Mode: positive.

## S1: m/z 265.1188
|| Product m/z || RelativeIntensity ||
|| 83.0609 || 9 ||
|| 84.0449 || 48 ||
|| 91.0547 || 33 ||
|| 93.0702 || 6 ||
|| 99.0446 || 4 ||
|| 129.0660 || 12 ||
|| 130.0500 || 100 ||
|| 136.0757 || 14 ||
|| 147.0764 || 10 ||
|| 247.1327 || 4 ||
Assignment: [M+H]+ of Phenylacetylglutamine (C13H16N2O4); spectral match. C(=O)(O)C(CCC(N)=O)NC(=O)Cc1ccccc1 No standard was run, so an isomer is possible. tR 130 s.
Peak assignments: 83.0609 C4H7N2+; 84.0449 C4H6NO+; 91.0547 C7H7+ benzyl/tropylium; 129.0660 C5H9N2O2+; 130.0500 C5H8NO3+ from *C(CCC(N)=O)C(=O)O; 136.0757 C8H10NO+ from *NC(=O)Cc1ccccc1; 147.0764 C5H11N2O3+ from *NC(CCC(N)=O)C(=O)O

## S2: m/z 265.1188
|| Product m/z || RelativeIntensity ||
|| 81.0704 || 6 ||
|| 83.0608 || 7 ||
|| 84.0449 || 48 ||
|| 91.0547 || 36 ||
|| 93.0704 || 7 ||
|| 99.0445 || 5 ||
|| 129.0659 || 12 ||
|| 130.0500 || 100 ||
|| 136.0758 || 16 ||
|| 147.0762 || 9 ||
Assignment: Level 3: C13H16N2O4 | [M+H]+ | Phenylacetylglutamine or isomer | NC(=O)CCC(NC(=O)Cc1ccccc1)C(=O)O. tR 134 s.
Peak assignments: 83.0608 C4H7N2+; 84.0449 C4H6NO+; 91.0547 C7H7+; 129.0659 C5H9N2O2+; 130.0500 C5H8NO3+; 136.0758 C8H10NO+; 147.0762 C5H11N2O3+

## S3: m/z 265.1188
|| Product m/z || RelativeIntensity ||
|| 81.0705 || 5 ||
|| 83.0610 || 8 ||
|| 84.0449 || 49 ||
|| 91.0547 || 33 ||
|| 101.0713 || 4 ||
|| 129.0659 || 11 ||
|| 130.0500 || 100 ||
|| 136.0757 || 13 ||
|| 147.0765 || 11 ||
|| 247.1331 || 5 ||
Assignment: Tentative: Phenylacetylglutamine (C13H16N2O4, [M+H]+), c1cccc(CC(=O)NC(CCC(N)=O)C(=O)O)c1, or a close isomer. tR 129 s.
Peak assignments: 83.0610 C4H7N2+; 84.0449 C4H6NO+; 91.0547 C7H7+; 101.0713 C4H9N2O+; 129.0659 C5H9N2O2+; 130.0500 C5H8NO3+; 136.0757 C8H10NO+; 147.0765 C5H11N2O3+

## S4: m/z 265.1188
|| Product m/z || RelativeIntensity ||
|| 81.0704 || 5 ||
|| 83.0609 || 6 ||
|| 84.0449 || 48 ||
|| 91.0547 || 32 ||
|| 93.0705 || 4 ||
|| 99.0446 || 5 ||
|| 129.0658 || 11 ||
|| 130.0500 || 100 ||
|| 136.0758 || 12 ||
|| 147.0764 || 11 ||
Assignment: Level 2: Phenylacetylglutamine | C13H16N2O4 | [M+H]+ | NC(=O)CCC(NC(=O)Cc1ccccc1)C(=O)O Isomers are not excluded. tR 127 s.
Peak assignments: 83.0609 C4H7N2+; 84.0449 C4H6NO+; 91.0547 C7H7+ benzyl/tropylium; 129.0658 C5H9N2O2+; 130.0500 C5H8NO3+ from *C(CCC(N)=O)C(=O)O; 136.0758 C8H10NO+ from *NC(=O)Cc1ccccc1; 147.0764 C5H11N2O3+ from *NC(CCC(N)=O)C(=O)O

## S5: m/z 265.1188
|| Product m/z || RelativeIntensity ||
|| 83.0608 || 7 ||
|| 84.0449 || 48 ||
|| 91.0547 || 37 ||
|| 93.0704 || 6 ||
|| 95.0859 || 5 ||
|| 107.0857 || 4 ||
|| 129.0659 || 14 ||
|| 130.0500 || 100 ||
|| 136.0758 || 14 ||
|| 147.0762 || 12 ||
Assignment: Level 3: C13H16N2O4 | [M+H]+ | Phenylacetylglutamine or isomer | NC(=O)CCC(NC(=O)Cc1ccccc1)C(=O)O. tR 131 s.
Peak assignments: 83.0608 C4H7N2+; 84.0449 C4H6NO+; 91.0547 C7H7+; 129.0659 C5H9N2O2+; 130.0500 C5H8NO3+; 136.0758 C8H10NO+; 147.0762 C5H11N2O3+

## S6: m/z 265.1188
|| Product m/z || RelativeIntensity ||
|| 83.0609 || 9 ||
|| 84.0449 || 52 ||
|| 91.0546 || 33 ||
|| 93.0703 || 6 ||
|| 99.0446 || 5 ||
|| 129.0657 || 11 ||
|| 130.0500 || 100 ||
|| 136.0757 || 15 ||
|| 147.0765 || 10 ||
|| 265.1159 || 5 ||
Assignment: Putatively Phenylacetylglutamine (C13H16N2O4, [M+H]+): NC(=O)CCC(NC(=O)Cc1ccccc1)C(=O)O Stereochemistry is not determined. tR 129 s.
Peak assignments: 83.0609 C4H7N2+; 84.0449 C4H6NO+; 91.0546 C7H7+ benzyl/tropylium; 129.0657 C5H9N2O2+; 130.0500 C5H8NO3+ from *C(CCC(N)=O)C(=O)O; 136.0757 C8H10NO+ from *NC(=O)Cc1ccccc1; 147.0765 C5H11N2O3+ from *NC(CCC(N)=O)C(=O)O; 265.1159 C13H17N2O4+ (precursor)

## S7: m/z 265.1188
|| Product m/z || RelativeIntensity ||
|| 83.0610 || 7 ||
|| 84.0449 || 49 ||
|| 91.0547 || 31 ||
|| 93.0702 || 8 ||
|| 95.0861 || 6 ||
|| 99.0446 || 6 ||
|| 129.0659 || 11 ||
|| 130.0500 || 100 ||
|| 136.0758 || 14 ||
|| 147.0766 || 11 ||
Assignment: Formula C13H16N2O4, ion [M+H]+. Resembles Phenylacetylglutamine (NC(=O)CCC(NC(=O)Cc1ccccc1)C(=O)O) but not peak for peak; possibly an isomer. tR 133 s.
Peak assignments: 83.0610 C4H7N2+; 84.0449 C4H6NO+; 91.0547 C7H7+; 129.0659 C5H9N2O2+; 130.0500 C5H8NO3+; 136.0758 C8H10NO+; 147.0766 C5H11N2O3+

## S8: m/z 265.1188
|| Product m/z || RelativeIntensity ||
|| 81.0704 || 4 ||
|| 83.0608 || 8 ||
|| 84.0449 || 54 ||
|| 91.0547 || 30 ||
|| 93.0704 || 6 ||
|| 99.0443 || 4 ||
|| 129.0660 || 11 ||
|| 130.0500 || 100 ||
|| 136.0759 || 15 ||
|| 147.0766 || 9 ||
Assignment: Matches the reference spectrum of Phenylacetylglutamine. Formula C13H16N2O4, ion [M+H]+, structure NC(=O)CCC(NC(=O)Cc1ccccc1)C(=O)O. Regioisomers cannot be ruled out by MS2. tR 128 s.
Peak assignments: 83.0608 C4H7N2+; 84.0449 C4H6NO+; 91.0547 C7H7+ benzyl/tropylium; 129.0660 C5H9N2O2+; 130.0500 C5H8NO3+ from *C(CCC(N)=O)C(=O)O; 136.0759 C8H10NO+ from *NC(=O)Cc1ccccc1; 147.0766 C5H11N2O3+ from *NC(CCC(N)=O)C(=O)O

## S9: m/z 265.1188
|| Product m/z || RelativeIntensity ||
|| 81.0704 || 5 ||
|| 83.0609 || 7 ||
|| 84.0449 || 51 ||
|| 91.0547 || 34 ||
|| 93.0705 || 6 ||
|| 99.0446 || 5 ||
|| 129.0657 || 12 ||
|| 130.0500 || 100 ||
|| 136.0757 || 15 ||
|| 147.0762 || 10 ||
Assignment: Level 3: C13H16N2O4 | [M+H]+ | Phenylacetylglutamine or isomer | NC(=O)CCC(NC(=O)Cc1ccccc1)C(=O)O. tR 131 s.
Peak assignments: 83.0609 C4H7N2+; 84.0449 C4H6NO+; 91.0547 C7H7+; 129.0657 C5H9N2O2+; 130.0500 C5H8NO3+; 136.0757 C8H10NO+; 147.0762 C5H11N2O3+

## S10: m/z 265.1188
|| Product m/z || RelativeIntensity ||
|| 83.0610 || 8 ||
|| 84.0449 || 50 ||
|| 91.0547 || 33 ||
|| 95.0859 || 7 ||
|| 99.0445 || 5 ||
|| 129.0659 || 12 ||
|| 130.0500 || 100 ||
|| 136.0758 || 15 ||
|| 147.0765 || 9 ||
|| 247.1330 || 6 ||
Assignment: [M+H]+ of C13H16N2O4. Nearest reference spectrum Phenylacetylglutamine, NC(=O)CCC(NC(=O)Cc1ccccc1)C(=O)O; the fit is partial, so an isomer is as likely. tR 133 s.
Peak assignments: 83.0610 C4H7N2+; 84.0449 C4H6NO+; 91.0547 C7H7+; 129.0659 C5H9N2O2+; 130.0500 C5H8NO3+; 136.0758 C8H10NO+; 147.0765 C5H11N2O3+

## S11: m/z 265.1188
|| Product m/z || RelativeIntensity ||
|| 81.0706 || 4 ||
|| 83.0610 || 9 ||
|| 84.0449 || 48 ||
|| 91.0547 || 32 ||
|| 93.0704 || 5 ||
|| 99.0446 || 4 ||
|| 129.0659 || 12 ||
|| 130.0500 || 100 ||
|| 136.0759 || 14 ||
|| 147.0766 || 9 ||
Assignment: [M+H]+ of Phenylacetylglutamine (C13H16N2O4); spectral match. NC(=O)CCC(NC(=O)Cc1ccccc1)C(=O)O. tR 127 s.
Peak assignments: 83.0610 C4H7N2+; 84.0449 C4H6NO+; 91.0547 C7H7+ benzyl/tropylium; 129.0659 C5H9N2O2+; 130.0500 C5H8NO3+ from *C(CCC(N)=O)C(=O)O; 136.0759 C8H10NO+ from *NC(=O)Cc1ccccc1; 147.0766 C5H11N2O3+ from *NC(CCC(N)=O)C(=O)O

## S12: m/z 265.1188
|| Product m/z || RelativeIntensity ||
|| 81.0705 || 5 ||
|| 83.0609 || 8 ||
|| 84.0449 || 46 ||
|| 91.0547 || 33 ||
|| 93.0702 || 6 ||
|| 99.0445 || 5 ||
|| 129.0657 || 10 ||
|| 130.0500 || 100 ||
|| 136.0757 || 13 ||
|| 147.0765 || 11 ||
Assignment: C13H16N2O4, [M+H]+: Phenylacetylglutamine or an isomer (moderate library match). NC(=O)CCC(NC(=O)Cc1ccccc1)C(=O)O. tR 132 s.
Peak assignments: 83.0609 C4H7N2+; 84.0449 C4H6NO+; 91.0547 C7H7+; 129.0657 C5H9N2O2+; 130.0500 C5H8NO3+; 136.0757 C8H10NO+; 147.0765 C5H11N2O3+

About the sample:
Source given for the study: chemicals
Instrument: Q Exactive Plus
Study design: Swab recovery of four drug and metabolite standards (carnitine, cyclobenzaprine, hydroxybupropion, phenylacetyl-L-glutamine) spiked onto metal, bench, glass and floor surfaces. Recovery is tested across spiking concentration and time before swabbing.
Preparation in this study: Surfaces spiked with standards, swabbed after 45 min up to 4 weeks, extracted; LC-MS/MS positive mode on Q Exactive Plus.
This injection: setting: Metal surface; dose: 100 uM; time: 45 min; material: phenylacetyl L-glutamine
Study: Swabbing Project Massive Documents data
Keywords: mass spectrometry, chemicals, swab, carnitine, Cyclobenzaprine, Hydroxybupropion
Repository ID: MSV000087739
